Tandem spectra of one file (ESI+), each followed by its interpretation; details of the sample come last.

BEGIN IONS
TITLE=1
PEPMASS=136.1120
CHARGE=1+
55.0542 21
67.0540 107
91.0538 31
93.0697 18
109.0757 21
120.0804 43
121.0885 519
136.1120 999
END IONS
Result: Composition C9H14N+; not identified further. Elutes at 17.1 min.
Annotated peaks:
- 55.0542 C4H7+
- 67.0540 C5H7+
- 91.0538 C7H7+
- 120.0804 C8H10N+
- 121.0885 C8H11N+•
- 136.1120 C9H14N+ precursor

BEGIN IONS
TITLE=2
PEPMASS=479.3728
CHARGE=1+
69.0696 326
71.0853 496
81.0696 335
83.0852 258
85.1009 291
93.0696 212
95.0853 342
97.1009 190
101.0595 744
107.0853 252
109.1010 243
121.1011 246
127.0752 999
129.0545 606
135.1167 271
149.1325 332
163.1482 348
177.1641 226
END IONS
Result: Tentative composition C29H51O5+. Elutes at 17.0 min.
Annotated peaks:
- 69.0696 C5H9+
- 71.0853 C5H11+
- 81.0696 C6H9+
- 83.0852 C6H11+
- 85.1009 C6H13+
- 93.0696 C7H9+
- 95.0853 C7H11+
- 97.1009 C7H13+
- 101.0595 C5H9O2+
- 107.0853 C8H11+
- 109.1010 C8H13+
- 121.1011 C9H13+
- 127.0752 C7H11O2+
- 129.0545 C6H9O3+
- 135.1167 C10H15+
- 149.1325 C11H17+
- 163.1482 C12H19+
- 177.1641 C13H21+

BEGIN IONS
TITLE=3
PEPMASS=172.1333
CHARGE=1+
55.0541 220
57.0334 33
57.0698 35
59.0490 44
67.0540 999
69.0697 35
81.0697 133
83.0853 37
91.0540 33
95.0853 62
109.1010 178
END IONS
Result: Composition C9H18NO2+; not identified further. Elutes at 16.9 min.
Annotated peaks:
- 55.0541 C4H7+
- 59.0490 C3H7O+
- 67.0540 C5H7+
- 81.0697 C6H9+
- 95.0853 C7H11+
- 109.1010 C8H13+

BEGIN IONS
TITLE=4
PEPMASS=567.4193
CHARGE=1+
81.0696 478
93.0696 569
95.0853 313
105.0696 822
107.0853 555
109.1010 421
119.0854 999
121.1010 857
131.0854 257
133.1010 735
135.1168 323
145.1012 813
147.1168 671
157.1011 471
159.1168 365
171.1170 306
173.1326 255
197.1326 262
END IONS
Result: Composition C40H55O2+; not identified further. Likely class: Prenol lipids. Elutes at 16.8 min.
Annotated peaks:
- 81.0696 C6H9+
- 93.0696 C7H9+
- 95.0853 C7H11+
- 105.0696 C8H9+
- 107.0853 C8H11+
- 109.1010 C8H13+
- 119.0854 C9H11+
- 121.1010 C9H13+
- 131.0854 C10H11+
- 133.1010 C10H13+
- 135.1168 C10H15+
- 145.1012 C11H13+
- 147.1168 C11H15+
- 157.1011 C12H13+
- 159.1168 C12H15+
- 171.1170 C13H15+
- 173.1326 C13H17+
- 197.1326 C15H17+

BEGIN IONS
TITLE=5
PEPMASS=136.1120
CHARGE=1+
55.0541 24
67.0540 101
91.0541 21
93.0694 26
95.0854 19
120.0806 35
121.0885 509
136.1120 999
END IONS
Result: Composition C9H14N+; not identified further. Elutes at 17.5 min.
Annotated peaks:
- 55.0541 C4H7+
- 67.0540 C5H7+
- 91.0541 C7H7+
- 93.0694 C7H9+
- 120.0806 C8H10N+
- 121.0885 C8H11N+•
- 136.1120 C9H14N+ precursor

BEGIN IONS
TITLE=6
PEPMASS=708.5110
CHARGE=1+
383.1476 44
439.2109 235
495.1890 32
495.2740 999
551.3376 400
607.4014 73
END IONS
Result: No confident match or formula. Elutes at 16.9 min.

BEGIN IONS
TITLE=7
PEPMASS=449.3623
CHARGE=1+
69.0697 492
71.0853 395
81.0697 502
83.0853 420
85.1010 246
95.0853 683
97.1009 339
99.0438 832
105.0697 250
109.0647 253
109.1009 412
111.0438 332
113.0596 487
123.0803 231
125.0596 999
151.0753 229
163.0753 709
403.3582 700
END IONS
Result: Tentative composition C28H49O4+. Elutes at 16.7 min.
Annotated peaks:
- 69.0697 C5H9+
- 71.0853 C5H11+
- 81.0697 C6H9+
- 83.0853 C6H11+
- 85.1010 C6H13+
- 95.0853 C7H11+
- 97.1009 C7H13+
- 99.0438 C5H7O2+
- 105.0697 C8H9+
- 109.0647 C7H9O+
- 109.1009 C8H13+
- 111.0438 C6H7O2+
- 113.0596 C6H9O2+
- 123.0803 C8H11O+
- 125.0596 C7H9O2+
- 151.0753 C9H11O2+
- 163.0753 C10H11O2+

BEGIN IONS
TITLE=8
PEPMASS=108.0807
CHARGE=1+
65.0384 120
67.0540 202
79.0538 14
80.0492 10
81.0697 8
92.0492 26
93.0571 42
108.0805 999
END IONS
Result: Composition C7H10N+; not identified further. Likely class: Pyridines and derivatives. Elutes at 16.9 min.
Annotated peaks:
- 65.0384 C5H5+
- 67.0540 C5H7+
- 79.0538 C6H7+
- 80.0492 C5H6N+
- 81.0697 C6H9+
- 92.0492 C6H6N+
- 93.0571 C6H7N+•
- 108.0805 C7H10N+ precursor

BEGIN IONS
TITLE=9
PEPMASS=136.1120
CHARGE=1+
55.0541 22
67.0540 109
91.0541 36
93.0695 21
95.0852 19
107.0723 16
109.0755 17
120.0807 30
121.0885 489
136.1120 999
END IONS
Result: Composition C9H14N+; not identified further. Elutes at 17.2 min.
Annotated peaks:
- 55.0541 C4H7+
- 67.0540 C5H7+
- 91.0541 C7H7+
- 93.0695 C7H9+
- 120.0807 C8H10N+
- 121.0885 C8H11N+•
- 136.1120 C9H14N+ precursor

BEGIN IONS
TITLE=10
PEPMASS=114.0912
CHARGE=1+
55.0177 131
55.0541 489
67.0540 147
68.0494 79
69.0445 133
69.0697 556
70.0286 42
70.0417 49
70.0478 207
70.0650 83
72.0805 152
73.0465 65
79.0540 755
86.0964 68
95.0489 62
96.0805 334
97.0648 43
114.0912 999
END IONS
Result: Composition C6H12NO+; not identified further. Elutes at 17.1 min.
Annotated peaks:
- 55.0177 C3H3O+
- 55.0541 C4H7+
- 67.0540 C5H7+
- 68.0494 C4H6N+
- 69.0697 C5H9+
- 70.0286 C3H4NO+
- 70.0650 C4H8N+
- 72.0805 C4H10N+
- 79.0540 C6H7+
- 86.0964 C5H12N+
- 96.0805 C6H10N+
- 97.0648 C6H9O+
- 114.0912 C6H12NO+ precursor

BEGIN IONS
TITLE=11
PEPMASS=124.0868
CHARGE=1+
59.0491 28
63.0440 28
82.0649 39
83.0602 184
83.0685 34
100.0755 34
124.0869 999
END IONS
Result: Composition C6H10N3+; not identified further. Elutes at 17.2 min.
Annotated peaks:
- 82.0649 C5H8N+
- 83.0602 C4H7N2+
- 124.0869 C6H10N3+ precursor

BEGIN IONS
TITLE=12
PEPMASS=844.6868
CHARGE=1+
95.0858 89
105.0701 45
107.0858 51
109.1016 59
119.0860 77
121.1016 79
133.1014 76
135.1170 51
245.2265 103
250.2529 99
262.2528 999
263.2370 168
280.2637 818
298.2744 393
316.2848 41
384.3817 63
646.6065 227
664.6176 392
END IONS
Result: Likely formula C48H93NO10 ([M+H]+, ion C48H94NO10+). Elutes at 17.0 min.
Annotated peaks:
- 95.0858 C7H11+
- 105.0701 C8H9+
- 107.0858 C8H11+
- 109.1016 C8H13+
- 119.0860 C9H11+
- 121.1016 C9H13+
- 133.1014 C10H13+
- 135.1170 C10H15+
- 245.2265 C18H29+
- 250.2529 C17H32N+
- 262.2528 C18H32N+
- 263.2370 C18H31O+
- 280.2637 C18H34NO+
- 298.2744 C18H36NO2+
- 316.2848 C18H38NO3+
- 384.3817 C24H50NO2+

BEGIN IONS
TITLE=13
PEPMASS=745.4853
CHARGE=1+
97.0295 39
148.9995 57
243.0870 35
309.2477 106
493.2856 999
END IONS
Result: No annotation. Elutes at 17.2 min.

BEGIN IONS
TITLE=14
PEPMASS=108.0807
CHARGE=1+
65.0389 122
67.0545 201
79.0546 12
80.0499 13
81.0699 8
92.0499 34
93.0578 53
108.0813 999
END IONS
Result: Composition C7H10N+; not identified further. Likely class: Pyridines and derivatives. Elutes at 17.1 min.
Annotated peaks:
- 65.0389 C5H5+
- 67.0545 C5H7+
- 79.0546 C6H7+
- 80.0499 C5H6N+
- 92.0499 C6H6N+
- 93.0578 C6H7N+•
- 108.0813 C7H10N+ precursor

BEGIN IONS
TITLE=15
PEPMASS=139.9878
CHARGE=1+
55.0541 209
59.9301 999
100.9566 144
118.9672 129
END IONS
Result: No confident match or formula. Elutes at 17.5 min.

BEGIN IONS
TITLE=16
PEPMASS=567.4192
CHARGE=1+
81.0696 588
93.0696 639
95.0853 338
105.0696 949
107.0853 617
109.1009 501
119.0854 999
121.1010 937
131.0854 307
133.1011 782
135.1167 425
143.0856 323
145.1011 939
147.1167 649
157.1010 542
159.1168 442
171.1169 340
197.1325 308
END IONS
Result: Composition C40H55O2+; not identified further. Likely class: Prenol lipids. Elutes at 16.7 min.
Annotated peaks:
- 81.0696 C6H9+
- 93.0696 C7H9+
- 95.0853 C7H11+
- 105.0696 C8H9+
- 107.0853 C8H11+
- 109.1009 C8H13+
- 119.0854 C9H11+
- 121.1010 C9H13+
- 131.0854 C10H11+
- 133.1011 C10H13+
- 135.1167 C10H15+
- 143.0856 C11H11+
- 145.1011 C11H13+
- 147.1167 C11H15+
- 157.1010 C12H13+
- 159.1168 C12H15+
- 171.1169 C13H15+
- 197.1325 C15H17+

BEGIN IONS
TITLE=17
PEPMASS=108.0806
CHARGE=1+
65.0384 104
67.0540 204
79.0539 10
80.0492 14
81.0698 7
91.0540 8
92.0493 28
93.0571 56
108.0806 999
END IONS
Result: Composition C7H10N+; not identified further. Likely class: Pyridines and derivatives. Elutes at 17.5 min.
Annotated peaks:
- 65.0384 C5H5+
- 67.0540 C5H7+
- 79.0539 C6H7+
- 80.0492 C5H6N+
- 92.0493 C6H6N+
- 93.0571 C6H7N+•
- 108.0806 C7H10N+ precursor

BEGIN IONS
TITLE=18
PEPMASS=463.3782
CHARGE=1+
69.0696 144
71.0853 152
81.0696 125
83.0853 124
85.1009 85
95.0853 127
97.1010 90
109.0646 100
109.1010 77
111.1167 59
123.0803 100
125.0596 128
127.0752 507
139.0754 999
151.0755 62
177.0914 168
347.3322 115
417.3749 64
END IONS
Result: Likely formula C29H50O4 ([M+H]+, ion C29H51O4+). Elutes at 17.0 min.
Annotated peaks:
- 69.0696 C5H9+
- 71.0853 C5H11+
- 81.0696 C6H9+
- 83.0853 C6H11+
- 85.1009 C6H13+
- 95.0853 C7H11+
- 97.1010 C7H13+
- 109.0646 C7H9O+
- 109.1010 C8H13+
- 111.1167 C8H15+
- 123.0803 C8H11O+
- 125.0596 C7H9O2+
- 127.0752 C7H11O2+
- 139.0754 C8H11O2+
- 151.0755 C9H11O2+
- 177.0914 C11H13O2+
Candidates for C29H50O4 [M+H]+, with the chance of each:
- Alpha-Tocospiro A, CC(=O)C1(O)C(C)=C(C)C(=O)C12CCC(C)(CCCC(C)CCCC(C)CCCC(C)C)O2, p=0.15
- CC(=O)C12OC(C)(CCCC(C)CCCC(C)CCCC(C)C)CCC1(O)C(=O)C(C)=C2C, p=0.09
- CC1=C(CCC(C)(O)CCCC(C)CCCC(C)CCCC(C)C)C(=O)C2(C)OC2(C)C1=O, p=0.05
- CC1=C(C)C(=O)C2(C)OC(C)(CCCC(C)CCCC(C)CCCC(C)C)CCC2(O)C1=O, p=0.04
- CC1=C(C)C(=O)C2(CCC(C)(O)CCCC(C)CCCC(C)CCCC(C)C)OC2(C)C1=O, p=0.04
- something else, p=0.63

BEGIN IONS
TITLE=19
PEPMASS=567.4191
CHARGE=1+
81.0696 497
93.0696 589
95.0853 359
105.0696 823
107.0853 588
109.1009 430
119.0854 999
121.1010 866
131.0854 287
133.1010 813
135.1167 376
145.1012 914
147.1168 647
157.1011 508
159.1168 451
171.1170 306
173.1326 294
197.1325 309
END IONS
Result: Composition C40H55O2+; not identified further. Likely class: Prenol lipids. Elutes at 16.6 min.
Annotated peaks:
- 81.0696 C6H9+
- 93.0696 C7H9+
- 95.0853 C7H11+
- 105.0696 C8H9+
- 107.0853 C8H11+
- 109.1009 C8H13+
- 119.0854 C9H11+
- 121.1010 C9H13+
- 131.0854 C10H11+
- 133.1010 C10H13+
- 135.1167 C10H15+
- 145.1012 C11H13+
- 147.1168 C11H15+
- 157.1011 C12H13+
- 159.1168 C12H15+
- 171.1170 C13H15+
- 173.1326 C13H17+
- 197.1325 C15H17+

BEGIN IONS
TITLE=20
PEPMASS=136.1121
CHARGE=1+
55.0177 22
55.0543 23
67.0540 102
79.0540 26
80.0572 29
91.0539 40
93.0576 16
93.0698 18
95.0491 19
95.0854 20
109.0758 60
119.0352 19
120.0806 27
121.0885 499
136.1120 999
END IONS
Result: Composition C9H14N+; not identified further. Elutes at 16.9 min.
Annotated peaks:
- 55.0543 C4H7+
- 67.0540 C5H7+
- 79.0540 C6H7+
- 91.0539 C7H7+
- 120.0806 C8H10N+
- 121.0885 C8H11N+•
- 136.1120 C9H14N+ precursor

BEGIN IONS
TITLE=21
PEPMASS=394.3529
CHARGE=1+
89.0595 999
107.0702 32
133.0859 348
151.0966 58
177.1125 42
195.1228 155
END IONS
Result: Likely formula C21H44O5 ([M+NH4]+, ion C21H48NO5+). Likely class: Organooxygen compounds. Elutes at 16.9 min.
Annotated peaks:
- 151.0966 C6H15O4+
- 195.1228 C8H19O5+
Candidates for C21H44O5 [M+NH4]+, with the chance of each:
- 2-[2-[2-(2-tridecoxyethoxy)ethoxy]ethoxy]ethanol, CCCCCCCCCCCCCOCCOCCOCCOCCO, p=0.13
- 2-[2-[2-(2-tridecan-7-yloxyethoxy)ethoxy]ethoxy]ethanol, CCCCCCC(CCCCCC)OCCOCCOCCOCCO, p=0.06
- CCCCCCCCCCCC(C)OCCOCCOCCOCCO (in silico), p=0.04
- something else, p=0.77

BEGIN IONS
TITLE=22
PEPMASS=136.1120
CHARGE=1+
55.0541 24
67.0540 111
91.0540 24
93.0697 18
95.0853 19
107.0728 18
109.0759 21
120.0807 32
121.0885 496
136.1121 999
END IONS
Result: Composition C9H14N+; not identified further. Elutes at 17.1 min.
Annotated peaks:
- 55.0541 C4H7+
- 67.0540 C5H7+
- 91.0540 C7H7+
- 120.0807 C8H10N+
- 121.0885 C8H11N+•
- 136.1121 C9H14N+ precursor

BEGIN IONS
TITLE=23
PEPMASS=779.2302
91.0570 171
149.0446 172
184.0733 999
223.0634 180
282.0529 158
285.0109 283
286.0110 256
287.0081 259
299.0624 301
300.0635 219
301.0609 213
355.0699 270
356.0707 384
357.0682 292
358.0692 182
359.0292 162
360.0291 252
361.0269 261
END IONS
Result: No confident match or formula. Elutes at 17.4 min.

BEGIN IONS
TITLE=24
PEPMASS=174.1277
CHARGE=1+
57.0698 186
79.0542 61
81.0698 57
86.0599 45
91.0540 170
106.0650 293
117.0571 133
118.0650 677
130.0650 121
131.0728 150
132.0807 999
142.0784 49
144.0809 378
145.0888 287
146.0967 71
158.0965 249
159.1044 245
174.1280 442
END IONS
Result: [M+H]+ of 2,2,4-Trimethyl-1,2-dihydroquinoline (C12H15N); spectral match. CC1=CC(C)(C)Nc2ccccc21. Class: Organoheterocyclic compounds / Quinolines and derivatives. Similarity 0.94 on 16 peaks. Elutes at 17.1 min.
Annotated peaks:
- 57.0698 C4H9+
- 79.0542 C6H7+
- 91.0540 C7H7+
- 106.0650 C7H8N+
- 117.0571 C8H7N+•
- 118.0650 C8H8N+
- 130.0650 C9H8N+
- 131.0728 C9H9N+•
- 132.0807 C9H10N+
- 144.0809 C10H10N+
- 145.0888 C10H11N+•
- 146.0967 C10H12N+
- 158.0965 C11H12N+
- 159.1044 C11H13N+•
- 174.1280 C12H16N+ precursor

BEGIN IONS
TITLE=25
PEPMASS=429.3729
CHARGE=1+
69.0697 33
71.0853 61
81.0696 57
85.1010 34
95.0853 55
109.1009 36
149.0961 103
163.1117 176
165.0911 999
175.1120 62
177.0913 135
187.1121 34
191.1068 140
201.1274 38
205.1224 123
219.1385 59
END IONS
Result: Composition C29H49O2+; not identified further. Likely class: Prenol lipids. Elutes at 16.6 min.
Annotated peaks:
- 71.0853 C5H11+
- 81.0696 C6H9+
- 95.0853 C7H11+
- 149.0961 C10H13O+
- 163.1117 C11H15O+
- 165.0911 C10H13O2+
- 175.1120 C12H15O+
- 177.0913 C11H13O2+
- 191.1068 C12H15O2+
- 205.1224 C13H17O2+
- 219.1385 C14H19O2+

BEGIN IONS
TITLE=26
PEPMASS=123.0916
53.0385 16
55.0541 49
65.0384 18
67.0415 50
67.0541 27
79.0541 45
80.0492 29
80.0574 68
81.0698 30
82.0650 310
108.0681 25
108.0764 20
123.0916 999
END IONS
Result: No confident match or formula. Elutes at 17.4 min.

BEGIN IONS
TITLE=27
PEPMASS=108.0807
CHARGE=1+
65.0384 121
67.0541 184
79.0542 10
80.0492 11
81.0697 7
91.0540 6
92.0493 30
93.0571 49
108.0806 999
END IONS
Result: Composition C7H10N+; not identified further. Likely class: Pyridines and derivatives. Elutes at 17.2 min.
Annotated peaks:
- 65.0384 C5H5+
- 67.0541 C5H7+
- 79.0542 C6H7+
- 80.0492 C5H6N+
- 92.0493 C6H6N+
- 93.0571 C6H7N+•
- 108.0806 C7H10N+ precursor

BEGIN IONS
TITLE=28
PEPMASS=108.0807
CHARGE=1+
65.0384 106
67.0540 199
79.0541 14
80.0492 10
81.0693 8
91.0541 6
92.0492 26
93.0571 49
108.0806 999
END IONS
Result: Composition C7H10N+; not identified further. Likely class: Pyridines and derivatives. Elutes at 17.1 min.
Annotated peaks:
- 65.0384 C5H5+
- 67.0540 C5H7+
- 79.0541 C6H7+
- 80.0492 C5H6N+
- 92.0492 C6H6N+
- 93.0571 C6H7N+•
- 108.0806 C7H10N+ precursor

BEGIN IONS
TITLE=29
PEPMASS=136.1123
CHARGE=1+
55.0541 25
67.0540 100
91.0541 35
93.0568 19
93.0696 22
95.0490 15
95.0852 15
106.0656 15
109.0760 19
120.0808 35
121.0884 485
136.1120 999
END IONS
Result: Composition C9H14N+; not identified further. Elutes at 16.6 min.
Annotated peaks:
- 55.0541 C4H7+
- 67.0540 C5H7+
- 91.0541 C7H7+
- 93.0696 C7H9+
- 120.0808 C8H10N+
- 121.0884 C8H11N+•
- 136.1120 C9H14N+ precursor

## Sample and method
Sample origin: Piper
Acquired on: Orbitrap ID-X
Preparation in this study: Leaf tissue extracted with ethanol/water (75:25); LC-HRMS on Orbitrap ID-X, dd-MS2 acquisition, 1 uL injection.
Material: leaf
Method: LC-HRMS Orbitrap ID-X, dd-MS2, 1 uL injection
Extract: ethanol/water 75:25
Project: Piper Plants LC-HRMS Screening
